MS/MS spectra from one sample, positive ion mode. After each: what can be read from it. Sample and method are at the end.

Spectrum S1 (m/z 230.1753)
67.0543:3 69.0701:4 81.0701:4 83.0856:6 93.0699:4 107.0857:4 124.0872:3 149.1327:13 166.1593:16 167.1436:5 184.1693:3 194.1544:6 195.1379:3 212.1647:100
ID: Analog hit: a known compound | CCCC(C)CC(CN)CC(=O)O | [M+H]+ | delta +42.0106 | +C2H2O. Formula C12H23NO3, [M+H]+. The link is tentative. Elutes at 89 s.
Peak formulas, by exact mass: 212.1647 C12H22NO2+ | 195.1379 C12H19O2+ | 194.1544 C12H20NO+ | 167.1436 C11H19O+ | 107.0857 C8H11+ | 93.0699 C7H9+ | 83.0856 C6H11+ | 81.0701 C6H9+ | 69.0701 C5H9+ | 67.0543 C5H7+

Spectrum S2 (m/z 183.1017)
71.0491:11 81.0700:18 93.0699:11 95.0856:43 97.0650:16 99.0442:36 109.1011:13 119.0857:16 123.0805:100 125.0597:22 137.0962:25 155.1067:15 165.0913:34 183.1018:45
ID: Ion formula C10H15O3+; adduct and structure open. Confidence 1.00. Elutes at 87 s.
Peak formulas, by exact mass: 183.1018 C10H15O3+ (precursor) | 165.0913 C10H13O2+ | 155.1067 C9H15O2+ | 137.0962 C9H13O+ | 125.0597 C7H9O2+ | 123.0805 C8H11O+ | 119.0857 C9H11+ | 109.1011 C8H13+ | 99.0442 C5H7O2+ | 97.0650 C6H9O+ | 95.0856 C7H11+ | 93.0699 C7H9+ | 81.0700 C6H9+ | 71.0491 C4H7O+

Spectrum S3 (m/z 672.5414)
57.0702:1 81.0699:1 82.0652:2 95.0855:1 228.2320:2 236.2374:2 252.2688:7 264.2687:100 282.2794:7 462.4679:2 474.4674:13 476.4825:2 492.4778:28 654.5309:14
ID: Fragments are those of a hexosylceramide. Mass fits HexCer 18:1;O2/14:0, C38H73NO8, as [M+H]+. Double-bond positions are not determined. Elutes at 102 s.
Peak formulas, by exact mass: 654.5309 C38H72NO7+ | 492.4778 C32H62NO2+ | 474.4674 C32H60NO+ | 282.2794 C18H36NO+ | 264.2687 C18H34N+ | 252.2688 C17H34N+

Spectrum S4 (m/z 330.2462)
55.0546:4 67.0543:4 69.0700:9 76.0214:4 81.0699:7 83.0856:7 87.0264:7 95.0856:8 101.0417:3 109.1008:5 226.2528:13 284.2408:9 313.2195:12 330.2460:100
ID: C18H36NO2S+; most likely C18H35NO2S as [M+H]+. No structure assigned. Class: Carboxylic acids and derivatives. Confidence 0.97. Elutes at 114 s.
Peak formulas, by exact mass: 330.2460 C18H36NO2S+ (precursor) | 313.2195 C18H33O2S+ | 284.2408 C17H34NS+ | 226.2528 C15H32N+ | 109.1008 C8H13+ | 101.0417 C5H9S+ | 95.0856 C7H11+ | 87.0264 C4H7S+ | 83.0856 C6H11+ | 81.0699 C6H9+ | 76.0214 C2H6NS+ | 69.0700 C5H9+ | 67.0543 C5H7+ | 55.0546 C4H7+
Possible structures for C18H35NO2S [M+H]+ (probability): CCCCCCCCCCCCCCC1NC(C(=O)O)CS1 (in silico) (0.21) | none of these (0.79)

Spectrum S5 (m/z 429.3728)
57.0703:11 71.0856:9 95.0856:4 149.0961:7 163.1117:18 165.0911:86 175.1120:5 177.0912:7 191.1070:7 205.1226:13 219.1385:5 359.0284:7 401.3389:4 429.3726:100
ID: Ion formula C29H49O2+; adduct and structure open. Class: Prenol lipids. Confidence 0.99. Elutes at 100 s.
Peak formulas, by exact mass: 429.3726 C29H49O2+ (precursor) | 219.1385 C14H19O2+ | 205.1226 C13H17O2+ | 191.1070 C12H15O2+ | 177.0912 C11H13O2+ | 175.1120 C12H15O+ | 165.0911 C10H13O2+ | 163.1117 C11H15O+ | 149.0961 C10H13O+ | 95.0856 C7H11+ | 71.0856 C5H11+ | 57.0703 C4H9+
Possible structures (probability): Cc1c(C)c2c(c(C)c1O)C=CC(C)(CCCC(C)CCCC(C)CCCC(C)C)O2 as [M+H]+ (0.12) | Tocopherylquinone, CC1=C(C)C(=O)C(CCC(C)(O)CCCC(C)CCCC(C)CCCC(C)C)=C(C)C1=O as [M+H-H2O]+ (0.09) | Cc1c(C)c2c(c(C)c1O)CCC(C)(CCCC(C)CCCC(C)CCCC(C)(C)O)O2 as [M+H-H2O]+ (0.04) | 13-hydroxy-alpha-tocopherol, Cc1c(C)c2c(c(C)c1O)CCC(C)(CCCC(C)CCCC(C)CCCC(C)CO)O2 as [M+H-H2O]+ (0.03) | none of these (0.72)

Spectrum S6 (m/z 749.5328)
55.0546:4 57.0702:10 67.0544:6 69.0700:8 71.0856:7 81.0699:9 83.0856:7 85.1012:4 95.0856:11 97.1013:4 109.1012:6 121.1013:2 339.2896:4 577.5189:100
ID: C40H78O10P+; most likely C40H77O10P as [M+H]+. No structure assigned. Class: Glycerophospholipids. Confidence 0.97. Elutes at 112 s.
Peak formulas, by exact mass: 577.5189 C37H69O4+ | 109.1012 C8H13+ | 97.1013 C7H13+ | 95.0856 C7H11+ | 85.1012 C6H13+ | 83.0856 C6H11+ | 81.0699 C6H9+ | 71.0856 C5H11+ | 69.0700 C5H9+ | 67.0544 C5H7+ | 57.0702 C4H9+

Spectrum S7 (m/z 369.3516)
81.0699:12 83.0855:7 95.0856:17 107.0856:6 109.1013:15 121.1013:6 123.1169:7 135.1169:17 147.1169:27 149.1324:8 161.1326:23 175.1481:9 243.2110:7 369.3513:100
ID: Ion formula C27H45+; adduct and structure open. Class: Steroids and steroid derivatives. Possibly formed in the source. Confidence 1.00. Elutes at 106 s.
Peak formulas, by exact mass: 369.3513 C27H45+ (precursor) | 243.2110 C18H27+ | 175.1481 C13H19+ | 161.1326 C12H17+ | 149.1324 C11H17+ | 147.1169 C11H15+ | 135.1169 C10H15+ | 123.1169 C9H15+ | 121.1013 C9H13+ | 109.1013 C8H13+ | 107.0856 C8H11+ | 95.0856 C7H11+ | 83.0855 C6H11+ | 81.0699 C6H9+

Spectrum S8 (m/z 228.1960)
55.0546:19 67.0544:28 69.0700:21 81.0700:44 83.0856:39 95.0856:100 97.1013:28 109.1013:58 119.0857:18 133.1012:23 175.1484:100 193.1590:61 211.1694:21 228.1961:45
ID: Ion formula C13H26NO2+; adduct and structure open. Class: Fatty Acyls. Confidence 1.00. Elutes at 85 s.
Peak formulas, by exact mass: 228.1961 C13H26NO2+ (precursor) | 211.1694 C13H23O2+ | 193.1590 C13H21O+ | 175.1484 C13H19+ | 133.1012 C10H13+ | 119.0857 C9H11+ | 109.1013 C8H13+ | 97.1013 C7H13+ | 95.0856 C7H11+ | 83.0856 C6H11+ | 81.0700 C6H9+ | 69.0700 C5H9+ | 67.0544 C5H7+ | 55.0546 C4H7+

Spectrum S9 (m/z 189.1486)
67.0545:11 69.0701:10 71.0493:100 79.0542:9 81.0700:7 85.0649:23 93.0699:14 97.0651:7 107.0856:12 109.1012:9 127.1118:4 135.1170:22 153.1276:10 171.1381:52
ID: C10H21O3+; most likely C10H20O3 as [M+H]+. No structure assigned. Confidence 0.97. Elutes at 88 s.
Peak formulas, by exact mass: 171.1381 C10H19O2+ | 153.1276 C10H17O+ | 135.1170 C10H15+ | 109.1012 C8H13+ | 107.0856 C8H11+ | 97.0651 C6H9O+ | 93.0699 C7H9+ | 85.0649 C5H9O+ | 81.0700 C6H9+ | 79.0542 C6H7+ | 71.0493 C4H7O+ | 69.0701 C5H9+ | 67.0545 C5H7+
Possible structures for C10H20O3 [M+H]+ (probability): 10-Hydroxydecanoic acid, O=C(O)CCCCCCCCCO (0.06) | 2,6-Dimethyl-7-octene-2,3,6-triol, C=CC(C)(O)CCC(O)C(C)(C)O (0.04) | none of these (0.90)

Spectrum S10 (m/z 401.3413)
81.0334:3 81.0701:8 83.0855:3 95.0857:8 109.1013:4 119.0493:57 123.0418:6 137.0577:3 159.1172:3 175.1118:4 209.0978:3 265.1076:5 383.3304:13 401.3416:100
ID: Ion formula C27H45O2+; adduct and structure open. Confidence 1.00. Elutes at 87 s.
Peak formulas, by exact mass: 401.3416 C27H45O2+ (precursor) | 383.3304 C27H43O+ | 175.1118 C12H15O+ | 159.1172 C12H15+ | 119.0493 C8H7O+ | 109.1013 C8H13+ | 95.0857 C7H11+ | 83.0855 C6H11+ | 81.0701 C6H9+ | 81.0334 C5H5O+

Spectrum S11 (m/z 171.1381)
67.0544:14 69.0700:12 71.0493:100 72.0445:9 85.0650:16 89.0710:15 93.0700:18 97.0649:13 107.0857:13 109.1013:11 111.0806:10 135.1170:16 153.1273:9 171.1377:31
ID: Ion formula C10H19O2+; adduct and structure open. Confidence 1.00. Possibly an in-source product of S9. Elutes at 89 s.
Peak formulas, by exact mass: 171.1377 C10H19O2+ (precursor) | 153.1273 C10H17O+ | 135.1170 C10H15+ | 111.0806 C7H11O+ | 109.1013 C8H13+ | 107.0857 C8H11+ | 97.0649 C6H9O+ | 93.0700 C7H9+ | 85.0650 C5H9O+ | 71.0493 C4H7O+ | 69.0700 C5H9+ | 67.0544 C5H7+

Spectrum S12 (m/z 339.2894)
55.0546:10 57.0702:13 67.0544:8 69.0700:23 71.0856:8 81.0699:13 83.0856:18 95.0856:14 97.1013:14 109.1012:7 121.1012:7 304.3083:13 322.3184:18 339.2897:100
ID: Ion formula C21H39O3+; adduct and structure open. Class: Glycerolipids. Confidence 1.00. Elutes at 100 s.
Peak formulas, by exact mass: 339.2897 C21H39O3+ (precursor) | 121.1012 C9H13+ | 109.1012 C8H13+ | 97.1013 C7H13+ | 95.0856 C7H11+ | 83.0856 C6H11+ | 81.0699 C6H9+ | 71.0856 C5H11+ | 69.0700 C5H9+ | 67.0544 C5H7+ | 57.0702 C4H9+ | 55.0546 C4H7+

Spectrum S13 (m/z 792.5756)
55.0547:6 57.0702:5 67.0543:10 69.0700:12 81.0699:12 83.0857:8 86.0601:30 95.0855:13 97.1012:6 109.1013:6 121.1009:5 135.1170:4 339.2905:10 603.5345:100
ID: Ion formula C42H83NO10P+; adduct and structure open. Class: Glycerophospholipids. Confidence 0.99. Elutes at 114 s.
Peak formulas, by exact mass: 603.5345 C39H71O4+ | 339.2905 C21H39O3+ | 135.1170 C10H15+ | 121.1009 C9H13+ | 109.1013 C8H13+ | 97.1012 C7H13+ | 95.0855 C7H11+ | 83.0857 C6H11+ | 81.0699 C6H9+ | 69.0700 C5H9+ | 67.0543 C5H7+ | 57.0702 C4H9+ | 55.0547 C4H7+

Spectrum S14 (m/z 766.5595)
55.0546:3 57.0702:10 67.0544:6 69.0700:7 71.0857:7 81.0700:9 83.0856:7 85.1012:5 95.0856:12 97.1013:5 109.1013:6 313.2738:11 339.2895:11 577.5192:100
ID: PG 34:1, C40H77O10P, [M+NH4]+; phosphatidylglycerol (or its isomer BMP) by its class-specific fragments. Only the total of carbons and double bonds is known. Elutes at 102 s.
Peak formulas, by exact mass: 577.5192 C37H69O4+ | 339.2895 C21H39O3+ | 313.2738 C19H37O3+ | 109.1013 C8H13+ | 97.1013 C7H13+ | 95.0856 C7H11+ | 85.1012 C6H13+ | 83.0856 C6H11+ | 81.0700 C6H9+ | 71.0857 C5H11+ | 69.0700 C5H9+ | 67.0544 C5H7+ | 57.0702 C4H9+

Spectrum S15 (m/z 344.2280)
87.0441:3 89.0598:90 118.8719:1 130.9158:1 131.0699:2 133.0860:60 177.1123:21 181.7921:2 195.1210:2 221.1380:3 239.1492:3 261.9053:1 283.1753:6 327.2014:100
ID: C14H30O8, seen as [M+NH4]+; assigned to heptaethylene glycol, OCCOCCOCCOCCOCCOCCOCCO. Class: Organooxygen compounds. Confidence 0.95. Elutes at 93 s.
Peak formulas, by exact mass: 327.2014 C14H31O8+ | 283.1753 C12H27O7+ (*OCCOCCOCCOCCOCCOCCO) | 177.1123 C8H17O4+ (*CCOCCOCCOCCO) | 133.0860 C6H13O3+ (*CCOCCOCCO) | 89.0598 C4H9O2+ (*CCOCCO)
Possible structures for C14H30O8 [M+NH4]+ (probability): heptaethylene glycol, OCCOCCOCCOCCOCCOCCOCCO (0.95) | none of these (0.05)

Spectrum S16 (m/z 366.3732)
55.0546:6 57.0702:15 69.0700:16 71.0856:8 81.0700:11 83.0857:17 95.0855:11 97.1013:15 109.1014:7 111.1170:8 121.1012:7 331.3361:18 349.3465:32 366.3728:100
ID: Ion formula C24H48NO+; adduct and structure open. Class: Fatty Acyls. Confidence 1.00. Elutes at 89 s.
Peak formulas, by exact mass: 366.3728 C24H48NO+ (precursor) | 349.3465 C24H45O+ | 331.3361 C24H43+ | 121.1012 C9H13+ | 111.1170 C8H15+ | 109.1014 C8H13+ | 97.1013 C7H13+ | 95.0855 C7H11+ | 83.0857 C6H11+ | 81.0700 C6H9+ | 71.0856 C5H11+ | 69.0700 C5H9+ | 57.0702 C4H9+ | 55.0546 C4H7+

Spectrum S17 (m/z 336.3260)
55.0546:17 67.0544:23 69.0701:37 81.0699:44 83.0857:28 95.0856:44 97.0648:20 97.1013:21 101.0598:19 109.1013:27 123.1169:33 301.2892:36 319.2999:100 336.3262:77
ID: Ion formula C22H42NO+; adduct and structure open. Confidence 0.99. Elutes at 88 s.
Peak formulas, by exact mass: 336.3262 C22H42NO+ (precursor) | 319.2999 C22H39O+ | 301.2892 C22H37+ | 123.1169 C9H15+ | 109.1013 C8H13+ | 97.1013 C7H13+ | 97.0648 C6H9O+ | 95.0856 C7H11+ | 83.0857 C6H11+ | 81.0699 C6H9+ | 69.0701 C5H9+ | 67.0544 C5H7+ | 55.0546 C4H7+

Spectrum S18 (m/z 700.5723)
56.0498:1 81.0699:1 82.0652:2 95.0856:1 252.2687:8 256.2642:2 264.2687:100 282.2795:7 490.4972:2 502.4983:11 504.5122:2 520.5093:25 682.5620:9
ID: Head-group and chain ions give hexosylceramide: HexCer 18:1;O2/16:0, C40H77NO8, [M+H]+. Double-bond positions are not determined. Elutes at 109 s.
Peak formulas, by exact mass: 682.5620 C40H76NO7+ | 520.5093 C34H66NO2+ | 502.4983 C34H64NO+ | 282.2795 C18H36NO+ | 264.2687 C18H34N+ | 252.2687 C17H34N+

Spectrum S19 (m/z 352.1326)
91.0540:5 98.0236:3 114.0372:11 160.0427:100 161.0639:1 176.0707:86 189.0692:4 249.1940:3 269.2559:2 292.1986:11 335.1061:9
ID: Penicillin G, C16H18N2O4S, [M+NH4]+, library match (level 2). SMILES CC1(C)SC2C(NC(=O)Cc3ccccc3)C(=O)N2C1C(=O)O. Belongs to Organic acids and derivatives > Carboxylic acids and derivatives. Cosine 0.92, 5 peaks. Elutes at 117 s.
Peak formulas, by exact mass: 176.0707 C10H10NO2+ | 160.0427 C6H10NO2S+ | 114.0372 C5H8NS+ | 98.0236 C4H4NO2+ | 91.0540 C7H7+ benzyl/tropylium

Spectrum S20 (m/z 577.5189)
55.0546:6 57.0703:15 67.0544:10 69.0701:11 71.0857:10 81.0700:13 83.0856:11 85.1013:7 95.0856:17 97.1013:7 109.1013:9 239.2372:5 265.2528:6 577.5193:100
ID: Ion formula C37H69O4+; adduct and structure open. Class: Glycerolipids. Confidence 1.00. Elutes at 109 s.
Peak formulas, by exact mass: 577.5193 C37H69O4+ (precursor) | 265.2528 C18H33O+ | 239.2372 C16H31O+ | 109.1013 C8H13+ | 97.1013 C7H13+ | 95.0856 C7H11+ | 85.1013 C6H13+ | 83.0856 C6H11+ | 81.0700 C6H9+ | 71.0857 C5H11+ | 69.0701 C5H9+ | 67.0544 C5H7+ | 57.0703 C4H9+ | 55.0546 C4H7+

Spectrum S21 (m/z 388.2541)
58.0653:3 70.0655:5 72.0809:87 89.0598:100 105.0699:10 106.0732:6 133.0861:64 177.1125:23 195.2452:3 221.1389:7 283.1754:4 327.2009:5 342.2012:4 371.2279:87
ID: Ion formula C16H38NO9+; adduct and structure open. Class: Organooxygen compounds. Confidence 0.99. Elutes at 111 s.
Peak formulas, by exact mass: 371.2279 C16H35O9+ | 327.2009 C14H31O8+ | 177.1125 C8H17O4+ | 133.0861 C6H13O3+ | 105.0699 C8H9+ | 89.0598 C4H9O2+

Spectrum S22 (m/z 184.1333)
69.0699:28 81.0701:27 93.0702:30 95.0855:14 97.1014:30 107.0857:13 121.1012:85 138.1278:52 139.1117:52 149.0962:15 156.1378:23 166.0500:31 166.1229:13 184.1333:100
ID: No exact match. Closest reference: Sebacic acid, O=C(O)CCCCCCCCC(=O)O ([M+H-H2O]+ 185.1172), shifted by -0.9840 (+HN -O). Ion formula C10H18NO2+. The link is tentative. Elutes at 112 s.
Peak formulas, by exact mass: 184.1333 C10H18NO2+ (precursor) | 166.1229 C10H16NO+ | 156.1378 C9H18NO+ | 149.0962 C10H13O+ | 139.1117 C9H15O+ | 138.1278 C9H16N+ | 121.1012 C9H13+ | 107.0857 C8H11+ | 97.1014 C7H13+ | 95.0855 C7H11+ | 93.0702 C7H9+ | 81.0701 C6H9+ | 69.0699 C5H9+

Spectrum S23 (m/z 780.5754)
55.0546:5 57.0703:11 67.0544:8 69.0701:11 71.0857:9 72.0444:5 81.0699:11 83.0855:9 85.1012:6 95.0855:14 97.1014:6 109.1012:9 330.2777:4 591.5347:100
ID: phosphatidylglycerol (or its isomer BMP); PG 35:1; C41H79O10P; [M+NH4]+. Elutes at 112 s.
Peak formulas, by exact mass: 591.5347 C38H71O4+ | 109.1012 C8H13+ | 97.1014 C7H13+ | 95.0855 C7H11+ | 85.1012 C6H13+ | 83.0855 C6H11+ | 81.0699 C6H9+ | 72.0444 C3H6NO+ | 71.0857 C5H11+ | 69.0701 C5H9+ | 67.0544 C5H7+ | 57.0703 C4H9+ | 55.0546 C4H7+

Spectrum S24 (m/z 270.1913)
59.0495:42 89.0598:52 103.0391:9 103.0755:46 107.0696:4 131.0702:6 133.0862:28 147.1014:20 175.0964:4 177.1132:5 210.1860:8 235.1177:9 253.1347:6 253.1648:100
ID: C11H24O6, seen as [M+NH4]+; assigned to 2,5,8,11,14-Pentaoxahexadecan-16-ol, COCCOCCOCCOCCOCCO. Class: Organooxygen compounds. Confidence 0.91. Elutes at 91 s.
Peak formulas, by exact mass: 253.1648 C11H25O6+ | 177.1132 C8H17O4+ | 175.0964 C8H15O4+ | 147.1014 C7H15O3+ (*CCOCCOCCOC) | 133.0862 C6H13O3+ | 131.0702 C6H11O3+ | 107.0696 C4H11O3+ (*OCCOCCO) | 103.0755 C5H11O2+ (*CCOCCOC) | 103.0391 C4H7O3+ | 89.0598 C4H9O2+ | 59.0495 C3H7O+
Possible structures for C11H24O6 [M+NH4]+ (probability): 2,5,8,11,14-Pentaoxahexadecan-16-ol, COCCOCCOCCOCCOCCO (0.91) | none of these (0.09)

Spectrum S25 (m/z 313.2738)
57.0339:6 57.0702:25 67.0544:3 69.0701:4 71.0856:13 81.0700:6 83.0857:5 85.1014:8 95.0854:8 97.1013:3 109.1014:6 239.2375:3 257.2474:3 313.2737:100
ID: Ion formula C19H37O3+; adduct and structure open. Class: Glycerolipids. Possibly formed in the source. Confidence 1.00. Elutes at 99 s.
Peak formulas, by exact mass: 313.2737 C19H37O3+ (precursor) | 257.2474 C16H33O2+ | 239.2375 C16H31O+ | 109.1014 C8H13+ | 97.1013 C7H13+ | 95.0854 C7H11+ | 85.1014 C6H13+ | 83.0857 C6H11+ | 81.0700 C6H9+ | 71.0856 C5H11+ | 69.0701 C5H9+ | 67.0544 C5H7+ | 57.0702 C4H9+ | 57.0339 C3H5O+

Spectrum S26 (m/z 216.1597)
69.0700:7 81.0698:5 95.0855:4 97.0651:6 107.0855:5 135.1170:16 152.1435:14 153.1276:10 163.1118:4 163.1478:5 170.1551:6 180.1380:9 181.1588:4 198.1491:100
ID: C11H22NO3+; most likely C11H21NO3 as [M+H]+. No structure assigned. Confidence 0.98. Elutes at 90 s.
Peak formulas, by exact mass: 198.1491 C11H20NO2+ | 180.1380 C11H18NO+ | 163.1118 C11H15O+ | 153.1276 C10H17O+ | 152.1435 C10H18N+ | 135.1170 C10H15+ | 107.0855 C8H11+ | 97.0651 C6H9O+ | 95.0855 C7H11+ | 81.0698 C6H9+ | 69.0700 C5H9+
Possible structures for C11H21NO3 [M+H]+ (probability): 11-amino-11-oxoundecanoic acid, NC(=O)CCCCCCCCCC(=O)O (in silico) (0.19) | 11-amino-2-oxoundecanoic acid, NCCCCCCCCCC(=O)C(=O)O (0.03) | none of these (0.78)

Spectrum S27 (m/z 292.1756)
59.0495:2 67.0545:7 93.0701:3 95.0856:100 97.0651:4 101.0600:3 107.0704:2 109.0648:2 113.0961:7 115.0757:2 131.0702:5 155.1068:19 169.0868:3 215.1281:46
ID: C13H26NO6+; most likely C13H22O6 as [M+NH4]+. No structure assigned. Class: Carboxylic acids and derivatives. Confidence 0.97. Elutes at 85 s.
Peak formulas, by exact mass: 215.1281 C11H19O4+ | 155.1068 C9H15O2+ | 131.0702 C6H11O3+ | 113.0961 C7H13O+ | 95.0856 C7H11+ | 67.0545 C5H7+

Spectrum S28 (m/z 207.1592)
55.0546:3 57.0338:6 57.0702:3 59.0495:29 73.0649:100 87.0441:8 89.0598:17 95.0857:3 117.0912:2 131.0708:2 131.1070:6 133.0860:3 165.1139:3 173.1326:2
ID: C10H23O4+; most likely C10H22O4 as [M+H]+. No structure assigned. Class: Organooxygen compounds. Confidence 0.96. Elutes at 86 s.
Peak formulas, by exact mass: 131.1070 C7H15O2+ | 89.0598 C4H9O2+ | 87.0441 C4H7O2+ | 73.0649 C4H9O+ | 59.0495 C3H7O+ | 57.0338 C3H5O+
Possible structures for C10H22O4 [M+H]+ (probability): COCC(C)OCC(C)OCC(C)O (0.23) | 3-[3-(3-methoxypropoxy)propoxy]propan-1-ol, COCCCOCCCOCCCO (0.05) | 1-[1-(2-methoxypropoxy)propan-2-yloxy]propan-2-ol, COC(C)COCC(C)OCC(C)O (0.03) | none of these (0.69)

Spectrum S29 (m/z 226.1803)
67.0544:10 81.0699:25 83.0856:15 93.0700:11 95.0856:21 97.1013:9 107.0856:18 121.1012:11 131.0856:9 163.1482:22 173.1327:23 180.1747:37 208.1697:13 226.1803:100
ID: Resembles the [M+H-H2O]+ spectrum of Brassylic acid (O=C(O)CCCCCCCCCCCC(=O)O, m/z 227.1642); the precursor differs by +HN -O. That gives C13H24NO2+. The scaffold is a hypothesis. Elutes at 90 s.
Peak formulas, by exact mass: 226.1803 C13H24NO2+ (precursor) | 208.1697 C13H22NO+ | 180.1747 C12H22N+ | 173.1327 C13H17+ | 163.1482 C12H19+ | 131.0856 C10H11+ | 121.1012 C9H13+ | 107.0856 C8H11+ | 97.1013 C7H13+ | 95.0856 C7H11+ | 93.0700 C7H9+ | 83.0856 C6H11+ | 81.0699 C6H9+

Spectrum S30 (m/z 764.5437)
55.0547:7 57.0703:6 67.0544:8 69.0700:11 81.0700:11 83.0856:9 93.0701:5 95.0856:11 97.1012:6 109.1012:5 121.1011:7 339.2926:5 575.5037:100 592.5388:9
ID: [M+NH4]+ of PG 34:2, C40H75O10P (rule-based lipid annotation). Elutes at 112 s.
Peak formulas, by exact mass: 575.5037 C37H67O4+ | 121.1011 C9H13+ | 109.1012 C8H13+ | 97.1012 C7H13+ | 95.0856 C7H11+ | 93.0701 C7H9+ | 83.0856 C6H11+ | 81.0700 C6H9+ | 69.0700 C5H9+ | 67.0544 C5H7+ | 57.0703 C4H9+ | 55.0547 C4H7+

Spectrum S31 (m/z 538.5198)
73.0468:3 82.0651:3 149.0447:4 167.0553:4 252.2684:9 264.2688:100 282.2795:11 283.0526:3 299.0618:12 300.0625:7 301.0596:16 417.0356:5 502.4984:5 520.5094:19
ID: Fragments are those of a ceramide. Mass fits Cer 18:1;O2/16:0, C34H67NO3, as [M+H]+. Elutes at 109 s.
Peak formulas, by exact mass: 520.5094 C34H66NO2+ | 502.4984 C34H64NO+ | 282.2795 C18H36NO+ | 264.2688 C18H34N+ | 252.2684 C17H34N+

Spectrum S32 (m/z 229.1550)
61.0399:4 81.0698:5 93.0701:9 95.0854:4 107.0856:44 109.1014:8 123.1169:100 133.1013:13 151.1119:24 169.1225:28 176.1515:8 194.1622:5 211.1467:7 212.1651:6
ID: C11H21N2O3+; most likely C11H20N2O3 as [M+H]+. No structure assigned. Confidence 0.95. Elutes at 91 s.
Peak formulas, by exact mass: 169.1225 C10H17O2+ | 151.1119 C10H15O+ | 133.1013 C10H13+ | 123.1169 C9H15+ | 109.1014 C8H13+ | 107.0856 C8H11+ | 95.0854 C7H11+ | 93.0701 C7H9+ | 81.0698 C6H9+

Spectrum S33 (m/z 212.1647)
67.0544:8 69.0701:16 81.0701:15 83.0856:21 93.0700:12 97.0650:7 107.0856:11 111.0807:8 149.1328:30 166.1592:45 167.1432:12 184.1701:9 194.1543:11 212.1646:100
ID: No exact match. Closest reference: Dodecanedioic acid, O=C(O)CCCCCCCCCCC(=O)O ([M+H-H2O]+ 213.1485), shifted by -0.9840 (+HN -O). That gives C12H22NO2+. Treat the relationship as a lead only. Elutes at 90 s.
Peak formulas, by exact mass: 212.1646 C12H22NO2+ (precursor) | 167.1432 C11H19O+ | 166.1592 C11H20N+ | 149.1328 C11H17+ | 111.0807 C7H11O+ | 107.0856 C8H11+ | 97.0650 C6H9O+ | 93.0700 C7H9+ | 83.0856 C6H11+ | 81.0701 C6H9+ | 69.0701 C5H9+ | 67.0544 C5H7+

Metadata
Mass spectrometer: Q Exactive HF
Preparation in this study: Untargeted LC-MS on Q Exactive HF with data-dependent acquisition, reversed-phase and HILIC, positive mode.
Run type: pooled QC
Method: HILIC, positive mode, DDA
Title: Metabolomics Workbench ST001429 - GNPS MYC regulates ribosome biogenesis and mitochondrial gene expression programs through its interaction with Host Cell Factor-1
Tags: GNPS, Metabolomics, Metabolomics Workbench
